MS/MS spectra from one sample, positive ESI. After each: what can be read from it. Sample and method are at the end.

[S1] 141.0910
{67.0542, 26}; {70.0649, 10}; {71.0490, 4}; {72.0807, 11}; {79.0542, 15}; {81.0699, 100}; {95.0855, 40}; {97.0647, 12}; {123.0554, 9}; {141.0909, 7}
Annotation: Composition C8H13O2+; not identified further. tR 2.5 min.
Assigned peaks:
- 67.0542 C5H7+ (C3H6O2 lost)
- 71.0490 C4H7O+ (C4H6O lost)
- 79.0542 C6H7+ (C2H6O2 lost)
- 81.0699 C6H9+ (C2H4O2 lost)
- 95.0855 C7H11+ (CH2O2 lost)
- 97.0647 C6H9O+ (C2H4O lost)
- 141.0909 C8H13O2+ precursor

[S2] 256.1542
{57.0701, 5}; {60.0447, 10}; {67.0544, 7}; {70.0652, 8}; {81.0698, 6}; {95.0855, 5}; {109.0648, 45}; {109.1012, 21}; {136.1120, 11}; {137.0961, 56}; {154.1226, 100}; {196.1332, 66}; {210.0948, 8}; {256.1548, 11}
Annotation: Composition C13H22NO4+; not identified further. tR 2.6 min.
Assigned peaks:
- 57.0701 C4H9+ (C9H13NO4 lost)
- 60.0447 C2H6NO+ (C11H16O3 lost)
- 67.0544 C5H7+ (C8H15NO4 lost)
- 70.0652 C4H8N+ (C9H14O4 lost)
- 81.0698 C6H9+ (C7H13NO4 lost)
- 95.0855 C7H11+ (C6H11NO4 lost)
- 109.0648 C7H9O+ (C6H13NO3 lost)
- 109.1012 C8H13+ (C5H9NO4 lost)
- 136.1120 C9H14N+ (C4H8O4 lost)
- 137.0961 C9H13O+ (C4H9NO3 lost)
- 154.1226 C9H16NO+ (C4H6O3 lost)
- 196.1332 C11H18NO2+ (C2H4O2 lost)
- 256.1548 C13H22NO4+ precursor

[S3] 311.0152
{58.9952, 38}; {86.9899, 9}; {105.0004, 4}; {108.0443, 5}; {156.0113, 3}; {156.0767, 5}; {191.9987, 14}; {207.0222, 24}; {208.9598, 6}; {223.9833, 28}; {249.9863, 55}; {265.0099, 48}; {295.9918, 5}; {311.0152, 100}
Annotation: Likely formula C12H10N2O4S2 ([M+H]+, ion C12H11N2O4S2+). tR 2.6 min.
Structure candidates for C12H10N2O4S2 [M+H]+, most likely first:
- COc1ccc2nc(C3=NC(C(=O)O)CS3)sc2c1O (in silico) 11%
- COc1cc2sc(C3=NC(C(=O)O)CS3)nc2cc1O (in silico) 3%
- something else 86%
Assigned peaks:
- 58.9952 C2H3S+
- 86.9899 C3H3OS+
- 105.0004 C3H5O2S+
- 108.0443 C6H6NO+
- 156.0113 C6H6NO2S+ (C6H5NO2S lost)
- 207.0222 C9H7N2O2S+ (C3H4O2S lost)
- 223.9833 C9H6NO2S2+ (C3H5NO2 lost)
- 249.9863 C10H6N2O2S2+•
- 265.0099 C11H9N2O2S2+ (CH2O2 lost)
- 311.0152 C12H11N2O4S2+ precursor

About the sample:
Organism: Mus musculus
MS platform: Q Exactive
Preparation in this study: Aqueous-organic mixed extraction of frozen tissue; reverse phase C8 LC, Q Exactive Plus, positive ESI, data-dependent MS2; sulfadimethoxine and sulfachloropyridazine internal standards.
Treatment: uninfected control
Time: 89 days post infection
Material: large intestine tissue
Method: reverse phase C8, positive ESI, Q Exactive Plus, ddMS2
Health: healthy
Setting: 7.5 cm from anus
Dataset: Mice GIMap Large-Intestine Positive
